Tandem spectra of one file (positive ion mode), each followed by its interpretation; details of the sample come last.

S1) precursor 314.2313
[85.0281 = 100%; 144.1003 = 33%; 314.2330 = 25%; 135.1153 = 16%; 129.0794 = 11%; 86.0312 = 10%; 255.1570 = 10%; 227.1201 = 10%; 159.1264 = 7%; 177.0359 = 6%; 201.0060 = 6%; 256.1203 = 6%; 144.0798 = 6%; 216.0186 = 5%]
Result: CAR 10:1, C17H31NO4, [M+H]+; acylcarnitine by its class-specific fragments. Retention 4.6 min.
Fragment ions: 314.2330 C17H32NO4+ (precursor); 255.1570 C14H23O4+; 144.1003 C7H14NO2+; 144.0798 C10H10N+; 135.1153 C10H15+; 85.0281 C4H5O2+

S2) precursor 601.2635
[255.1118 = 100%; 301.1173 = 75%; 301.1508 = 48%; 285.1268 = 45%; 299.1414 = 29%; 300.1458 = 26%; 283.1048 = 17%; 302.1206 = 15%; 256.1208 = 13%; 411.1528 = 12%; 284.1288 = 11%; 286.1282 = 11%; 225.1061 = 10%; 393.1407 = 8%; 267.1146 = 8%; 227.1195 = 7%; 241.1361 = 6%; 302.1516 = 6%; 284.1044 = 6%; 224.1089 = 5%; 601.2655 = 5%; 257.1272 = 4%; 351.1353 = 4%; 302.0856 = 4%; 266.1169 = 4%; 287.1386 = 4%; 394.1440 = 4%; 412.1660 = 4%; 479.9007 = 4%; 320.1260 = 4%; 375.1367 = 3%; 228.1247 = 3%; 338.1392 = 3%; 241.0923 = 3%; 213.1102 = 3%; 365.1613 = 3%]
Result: Ion C33H37N4O7+, likely [M+H]+ of C33H36N4O7; structure open. Class: Tetrapyrroles and derivatives. (p = 0.96). Retention 3.8 min.
Fragment ions: 601.2655 C33H37N4O7+ (precursor); 411.1528 C22H23N2O6+; 301.1508 C12H21N4O5+; 301.1173 C16H17N2O4+; 300.1458 C17H20N2O3+•; 299.1414 C22H19O+; 285.1268 C21H17O+; 284.1288 C17H18NO3+; 267.1146 C21H15+; 266.1169 C17H16NO2+; 257.1272 C15H17N2O2+; 256.1208 C15H16N2O2+•; 255.1118 C15H15N2O2+; 225.1061 C7H17N2O6+

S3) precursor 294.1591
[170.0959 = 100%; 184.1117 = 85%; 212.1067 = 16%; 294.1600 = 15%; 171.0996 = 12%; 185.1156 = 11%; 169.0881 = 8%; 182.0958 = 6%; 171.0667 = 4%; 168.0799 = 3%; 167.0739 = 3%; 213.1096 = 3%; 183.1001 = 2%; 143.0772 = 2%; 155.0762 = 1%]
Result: [M+H]+, C18H19N3O, Cc1nccn1CC1CCc2c(c3ccccc3n2C)C1=O, ondansetron [level 2]. Retention 3.4 min.
Fragment ions: 294.1600 C18H20N3O+ (precursor); 212.1067 C14H14NO+ (*CC1CCc2c(c3ccccc3n2C)C1=O); 184.1117 C13H14N+; 182.0958 C13H12N+; 170.0959 C12H12N+; 168.0799 C12H10N+

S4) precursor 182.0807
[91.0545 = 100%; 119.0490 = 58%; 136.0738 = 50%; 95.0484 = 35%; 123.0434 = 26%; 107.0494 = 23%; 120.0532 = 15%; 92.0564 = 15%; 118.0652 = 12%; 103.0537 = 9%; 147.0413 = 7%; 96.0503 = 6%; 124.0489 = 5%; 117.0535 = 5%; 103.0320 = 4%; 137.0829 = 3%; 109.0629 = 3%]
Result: Level 2: Tyrosine | C9H11NO3 | [M+H]+ | c1cc(O)ccc1CC(N)C(=O)O Ambiguous: 3-Hydroxyphenylalanine (NC(Cc1cccc(O)c1)C(=O)O) fits too. Belongs to Carboxylic acids and derivatives. Retention 0.4 min.
Fragment ions: 123.0434 C7H7O2+; 119.0490 C8H7O+; 118.0652 C8H8N+; 117.0535 C5H9O3+; 107.0494 C7H7O+; 103.0537 C8H7+; 95.0484 C6H7O+; 91.0545 C7H7+

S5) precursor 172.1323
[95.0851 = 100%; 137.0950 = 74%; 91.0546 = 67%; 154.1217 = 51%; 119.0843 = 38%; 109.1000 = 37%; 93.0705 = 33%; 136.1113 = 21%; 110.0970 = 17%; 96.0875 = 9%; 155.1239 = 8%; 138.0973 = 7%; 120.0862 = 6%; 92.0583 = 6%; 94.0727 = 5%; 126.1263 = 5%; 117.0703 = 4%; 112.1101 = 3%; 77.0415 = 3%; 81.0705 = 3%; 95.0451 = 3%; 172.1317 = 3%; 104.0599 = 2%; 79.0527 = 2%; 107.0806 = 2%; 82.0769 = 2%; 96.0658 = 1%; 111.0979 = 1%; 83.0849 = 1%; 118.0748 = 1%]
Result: [M+H]+, C9H17NO2, NCC1(CC(=O)O)CCCCC1, gabapentin [level 2]. Retention 1.0 min.
Fragment ions: 172.1317 C9H18NO2+ (precursor); 154.1217 C9H16NO+; 137.0950 C9H13O+; 136.1113 C9H14N+; 126.1263 C8H16N+; 119.0843 C9H11+; 110.0970 C7H12N+; 109.1000 C8H13+; 95.0851 C7H11+; 93.0705 C7H9+; 91.0546 C7H7+; 81.0705 C6H9+

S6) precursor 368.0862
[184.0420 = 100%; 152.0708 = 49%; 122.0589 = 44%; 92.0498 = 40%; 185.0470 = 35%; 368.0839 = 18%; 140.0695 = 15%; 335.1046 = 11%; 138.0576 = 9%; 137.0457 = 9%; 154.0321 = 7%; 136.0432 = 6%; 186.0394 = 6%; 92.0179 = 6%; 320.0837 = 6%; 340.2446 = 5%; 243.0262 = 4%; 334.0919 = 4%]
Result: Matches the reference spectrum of Pantoprazole sulfide. Formula C16H15F2N3O3S, ion [M+H]+, structure COc1ccnc(CSc2nc3cc(OC(F)F)ccc3[nH]2)c1OC. Retention 4.0 min.
Fragment ions: 368.0839 C16H16F2N3O3S+ (precursor); 335.1046 C16H15F2N3O3+•; 320.0837 C15H12F2N3O3+; 138.0576 C4H12NO2S+; 122.0589 C7H8NO+

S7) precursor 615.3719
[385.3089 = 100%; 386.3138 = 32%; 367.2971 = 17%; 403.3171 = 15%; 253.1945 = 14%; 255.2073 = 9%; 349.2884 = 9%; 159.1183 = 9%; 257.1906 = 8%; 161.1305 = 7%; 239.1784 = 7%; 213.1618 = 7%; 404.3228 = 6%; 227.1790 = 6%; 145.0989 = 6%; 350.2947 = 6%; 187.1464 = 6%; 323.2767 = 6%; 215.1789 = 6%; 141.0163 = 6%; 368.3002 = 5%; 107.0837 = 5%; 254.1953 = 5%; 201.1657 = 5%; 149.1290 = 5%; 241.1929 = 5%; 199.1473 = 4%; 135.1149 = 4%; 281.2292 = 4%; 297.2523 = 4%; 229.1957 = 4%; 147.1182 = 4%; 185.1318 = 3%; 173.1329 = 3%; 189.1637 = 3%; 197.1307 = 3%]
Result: Ion C32H55O11+, likely [M+H]+ of C32H54O11; structure open. Class: Steroids and steroid derivatives. (p = 0.93). Retention 4.7 min.
Fragment ions: 403.3171 C26H43O3+; 385.3089 C26H41O2+; 257.1906 C18H25O+; 253.1945 C19H25+; 241.1929 C18H25+; 239.1784 C18H23+; 227.1790 C17H23+; 215.1789 C16H23+; 213.1618 C16H21+; 199.1473 C15H19+; 187.1464 C14H19+

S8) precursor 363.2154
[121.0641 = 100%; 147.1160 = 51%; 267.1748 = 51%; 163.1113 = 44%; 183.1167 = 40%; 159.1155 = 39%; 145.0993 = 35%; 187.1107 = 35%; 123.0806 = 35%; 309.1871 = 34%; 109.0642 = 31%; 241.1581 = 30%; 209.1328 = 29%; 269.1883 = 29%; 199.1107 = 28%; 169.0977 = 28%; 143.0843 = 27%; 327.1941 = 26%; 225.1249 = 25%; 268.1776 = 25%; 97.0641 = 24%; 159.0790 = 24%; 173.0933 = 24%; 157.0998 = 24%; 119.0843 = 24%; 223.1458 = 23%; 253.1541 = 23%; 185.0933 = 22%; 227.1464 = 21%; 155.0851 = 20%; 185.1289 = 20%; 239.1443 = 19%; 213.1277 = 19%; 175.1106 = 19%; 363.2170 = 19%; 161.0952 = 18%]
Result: Tentative: Hydrocortisone (C21H30O5, [M+H]+), C1CC2C(C(O)CC3(C)C2CCC3(O)C(=O)CO)C2(C)CCC(=O)C=C12, or a close isomer. Belongs to Lipids and lipid-like molecules > Steroids and steroid derivatives. Retention 4.1 min.
Fragment ions: 363.2170 C21H31O5+ (precursor); 269.1883 C19H25O+; 267.1748 C19H23O+; 241.1581 C17H21O+; 213.1277 C15H17O+; 187.1107 C13H15O+; 183.1167 C14H15+; 175.1106 C12H15O+; 163.1113 C11H15O+; 161.0952 C11H13O+; 159.1155 C12H15+; 159.0790 C11H11O+; 157.0998 C12H13+; 155.0851 C12H11+; 147.1160 C11H15+; 143.0843 C11H11+; 123.0806 C8H11O+; 121.0641 C8H9O+; 119.0843 C9H11+; 109.0642 C7H9O+; 97.0641 C6H9O+

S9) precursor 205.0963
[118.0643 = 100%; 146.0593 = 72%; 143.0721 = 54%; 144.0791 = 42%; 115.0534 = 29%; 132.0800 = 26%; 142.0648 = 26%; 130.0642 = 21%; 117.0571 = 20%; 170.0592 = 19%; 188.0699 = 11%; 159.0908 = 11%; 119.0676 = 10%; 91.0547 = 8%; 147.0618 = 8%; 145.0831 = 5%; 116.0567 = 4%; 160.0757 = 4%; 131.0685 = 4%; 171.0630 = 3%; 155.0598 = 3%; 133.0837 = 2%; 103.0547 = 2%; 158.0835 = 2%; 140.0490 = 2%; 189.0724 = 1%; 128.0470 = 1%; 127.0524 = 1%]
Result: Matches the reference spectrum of Tryptophan. Formula C11H12N2O2, ion [M+H]+, structure NC(Cc1c[nH]c2ccccc12)C(=O)O. (Indoles and derivatives). Retention 0.9 min.
Fragment ions: 188.0699 C11H10NO2+; 170.0592 C11H8NO+; 159.0908 C10H11N2+ tryptophan immonium; 146.0593 C9H8NO+; 144.0791 C10H10N+; 143.0721 C10H9N+•; 142.0648 C10H8N+; 132.0800 C9H10N+ (*Cc1c[nH]c2ccccc12); 130.0642 C9H8N+ indolylmethyl (quinolinium); 118.0643 C8H8N+ (*c1c[nH]c2ccccc12); 117.0571 C8H7N+•; 115.0534 C9H7+; 91.0547 C7H7+

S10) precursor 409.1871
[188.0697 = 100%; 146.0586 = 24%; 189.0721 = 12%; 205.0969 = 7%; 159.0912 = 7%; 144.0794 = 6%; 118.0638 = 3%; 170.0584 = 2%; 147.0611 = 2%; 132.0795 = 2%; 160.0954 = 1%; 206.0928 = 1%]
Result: Ion formula C22H25N4O4+; adduct and structure open. Class: Indoles and derivatives. (p = 0.99). Retention 0.9 min.
Fragment ions: 205.0969 C11H13N2O2+; 188.0697 C11H10NO2+; 159.0912 C10H11N2+; 146.0586 C9H8NO+; 144.0794 C10H10N+
Structure candidates for C11H12N2O2 [2M+H]+, most likely first: Tryptophan, NC(Cc1c[nH]c2ccccc12)C(=O)O 0.30; something else 0.70

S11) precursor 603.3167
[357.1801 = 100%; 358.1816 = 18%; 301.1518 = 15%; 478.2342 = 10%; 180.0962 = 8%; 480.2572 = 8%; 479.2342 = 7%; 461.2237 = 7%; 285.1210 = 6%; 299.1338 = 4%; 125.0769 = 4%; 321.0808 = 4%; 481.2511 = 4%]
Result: Ion C34H43N4O6+, likely [M+H]+ of C34H42N4O6; structure open. (p = 0.92). Retention 4.4 min.
Fragment ions: 479.2342 C31H31N2O3+; 461.2237 C31H29N2O2+; 357.1801 C20H25N2O4+; 321.0808 C13H13N4O6+; 301.1518 C17H21N2O3+; 299.1338 C12H19N4O5+; 285.1210 C16H17N2O3+; 180.0962 C5H14N3O4+

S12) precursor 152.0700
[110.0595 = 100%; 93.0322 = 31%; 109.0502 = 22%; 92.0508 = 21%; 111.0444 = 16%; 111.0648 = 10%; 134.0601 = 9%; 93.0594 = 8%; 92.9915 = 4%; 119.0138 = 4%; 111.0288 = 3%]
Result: [M+H]+ of C8H9NO2: Acetaminophen, CC(=O)Nc1ccc(O)cc1. (p = 0.95). Retention 0.7 min.
Fragment ions: 134.0601 C8H8NO+; 111.0444 C6H7O2+; 110.0595 C6H8NO+; 93.0322 C6H5O+ (*c1ccc(O)cc1)
Structure candidates for C8H9NO2 [M+H]+, most likely first: Acetaminophen, CC(=O)Nc1ccc(O)cc1 0.95; something else 0.05

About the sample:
Sample origin: Homo sapiens
MS platform: maXis
Study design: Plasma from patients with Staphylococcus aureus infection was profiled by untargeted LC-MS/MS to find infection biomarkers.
Sample metadata: material: plasma
Data set: S aureus infection biomarkers
